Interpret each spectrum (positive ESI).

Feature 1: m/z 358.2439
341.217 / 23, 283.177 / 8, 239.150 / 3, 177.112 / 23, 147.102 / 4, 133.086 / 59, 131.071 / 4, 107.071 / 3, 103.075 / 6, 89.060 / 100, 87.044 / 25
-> C15H36NO8+; most likely C15H32O8 as [M+NH4]+. No structure assigned. Class: Organooxygen compounds. Observed at 225 s.
Assigned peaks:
  87.044 = C4H7O2+
  89.060 = C4H9O2+
  103.075 = C5H11O2+
  133.086 = C6H13O3+
  147.102 = C7H15O3+
  177.112 = C8H17O4+
  341.217 = C15H33O8+ loss of NH3
Possible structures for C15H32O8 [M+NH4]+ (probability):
  COCCOCCOCCOCCOCCOCCOCCO (0.30)
  OCCCOCCOCCOCCOCCOCCOCCO (0.19)
  CC(O)COCCOCCOCCOCCOCCOCCO (0.17)
  CC(CO)OCCOCCOCCOCCOCCOCCO (in silico) (0.03)
  none of these (0.31)

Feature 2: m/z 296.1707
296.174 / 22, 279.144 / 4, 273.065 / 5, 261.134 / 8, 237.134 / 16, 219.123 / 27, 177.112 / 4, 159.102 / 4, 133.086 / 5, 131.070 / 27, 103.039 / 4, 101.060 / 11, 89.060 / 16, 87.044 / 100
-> C12H26NO7+; most likely C12H22O7 as [M+NH4]+. No structure assigned. Observed at 226 s.
Assigned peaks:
  87.044 = C4H7O2+
  89.060 = C4H9O2+
  101.060 = C5H9O2+
  131.070 = C6H11O3+
  133.086 = C6H13O3+
  177.112 = C8H17O4+
  219.123 = C10H19O5+ loss of C2H7NO2
  237.134 = C10H21O6+ loss of C2H5NO
  261.134 = C12H21O6+ loss of H2O + NH3
  296.174 = C12H26NO7+ (precursor)
Possible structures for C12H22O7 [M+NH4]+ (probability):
  O=CCOCCOCCOCCOCCOCC=O (0.25)
  2-[2-[2-(2-acetyloxyethoxy)ethoxy]ethoxy]ethyl acetate, CC(=O)OCCOCCOCCOCCOC(C)=O (0.06)
  none of these (0.69)

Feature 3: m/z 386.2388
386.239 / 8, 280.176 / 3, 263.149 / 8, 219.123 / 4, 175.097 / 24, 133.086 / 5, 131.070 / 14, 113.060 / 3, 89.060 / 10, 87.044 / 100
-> C16H36NO9+; most likely C16H32O9 as [M+NH4]+. No structure assigned. Observed at 227 s.
Assigned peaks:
  87.044 = C4H7O2+
  89.060 = C4H9O2+
  131.070 = C6H11O3+
  133.086 = C6H13O3+
  175.097 = C8H15O4+
  386.239 = C16H36NO9+ (precursor)
Possible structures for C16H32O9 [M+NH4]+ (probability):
  CC(=O)OCCOCCOCCOCCOCCOCCOCCO (in silico) (0.07)
  COC(=O)CCOCCOCCOCCOCCOCCOCCO (0.03)
  none of these (0.90)

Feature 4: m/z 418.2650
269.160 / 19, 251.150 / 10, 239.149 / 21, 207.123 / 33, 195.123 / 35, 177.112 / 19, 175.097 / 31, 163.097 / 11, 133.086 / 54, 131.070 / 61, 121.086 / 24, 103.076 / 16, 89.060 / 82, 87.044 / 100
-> C17H40NO10+; most likely C17H36O10 as [M+NH4]+. No structure assigned. Observed at 229 s.
Assigned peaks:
  87.044 = C4H7O2+
  89.060 = C4H9O2+
  103.076 = C5H11O2+
  121.086 = C5H13O3+
  131.070 = C6H11O3+
  133.086 = C6H13O3+
  163.097 = C7H15O4+
  175.097 = C8H15O4+
  177.112 = C8H17O4+
  195.123 = C8H19O5+
  207.123 = C9H19O5+
  239.149 = C10H23O6+
  269.160 = C11H25O7+

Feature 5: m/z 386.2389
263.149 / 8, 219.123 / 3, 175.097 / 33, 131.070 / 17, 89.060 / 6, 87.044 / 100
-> C16H36NO9+; most likely C16H32O9 as [M+NH4]+. No structure assigned. Observed at 233 s.
Assigned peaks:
  87.044 = C4H7O2+
  89.060 = C4H9O2+
  131.070 = C6H11O3+
  175.097 = C8H15O4+
Possible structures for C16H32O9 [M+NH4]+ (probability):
  CC(=O)OCCOCCOCCOCCOCCOCCOCCO (in silico) (0.07)
  COC(=O)CCOCCOCCOCCOCCOCCOCCO (0.03)
  none of these (0.90)

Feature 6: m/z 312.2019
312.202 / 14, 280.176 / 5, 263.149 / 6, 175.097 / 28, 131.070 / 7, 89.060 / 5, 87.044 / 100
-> C13H30NO7+; most likely C13H26O7 as [M+NH4]+. No structure assigned. Class: Organooxygen compounds. Observed at 240 s.
Assigned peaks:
  87.044 = C4H7O2+
  89.060 = C4H9O2+
  131.070 = C6H11O3+
  263.149 = C12H23O6+ loss of CH7NO
  280.176 = C12H26NO6+ loss of CH4O
  312.202 = C13H30NO7+ (precursor)
Possible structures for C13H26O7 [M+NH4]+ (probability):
  COCCOCCOCCOCCOCCOC(C)=O (0.18)
  2-methoxy-1,4,7,10,13,16-hexaoxacyclooctadecane, COC1COCCOCCOCCOCCOCCO1 (0.07)
  COCCOCCOCCOCCOCCOCC=O (0.03)
  none of these (0.72)

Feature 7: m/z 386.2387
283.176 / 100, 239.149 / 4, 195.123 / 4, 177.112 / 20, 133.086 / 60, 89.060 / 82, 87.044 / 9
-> C16H36NO9+; most likely C16H32O9 as [M+NH4]+. No structure assigned. Observed at 240 s.
Assigned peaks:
  87.044 = C4H7O2+
  89.060 = C4H9O2+
  133.086 = C6H13O3+
  177.112 = C8H17O4+
  195.123 = C8H19O5+
  239.149 = C10H23O6+
  283.176 = C12H27O7+
Possible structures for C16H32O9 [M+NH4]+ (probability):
  COC(=O)CCOCCOCCOCCOCCOCCOCCO (0.14)
  none of these (0.86)

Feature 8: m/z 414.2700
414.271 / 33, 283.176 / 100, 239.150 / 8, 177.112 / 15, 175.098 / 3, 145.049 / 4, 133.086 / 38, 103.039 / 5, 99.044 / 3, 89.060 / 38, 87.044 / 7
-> C18H40NO9+; most likely C18H36O9 as [M+NH4]+. No structure assigned. Observed at 242 s.
Assigned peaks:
  87.044 = C4H7O2+
  89.060 = C4H9O2+
  103.039 = C4H7O3+
  133.086 = C6H13O3+
  145.049 = C6H9O4+
  177.112 = C8H17O4+
  239.150 = C10H23O6+
  283.176 = C12H27O7+
  414.271 = C18H40NO9+ (precursor)

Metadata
Source given for the study: environmental samples
Instrument: Q Exactive
Sample metadata: material: aerosol filter extract
Data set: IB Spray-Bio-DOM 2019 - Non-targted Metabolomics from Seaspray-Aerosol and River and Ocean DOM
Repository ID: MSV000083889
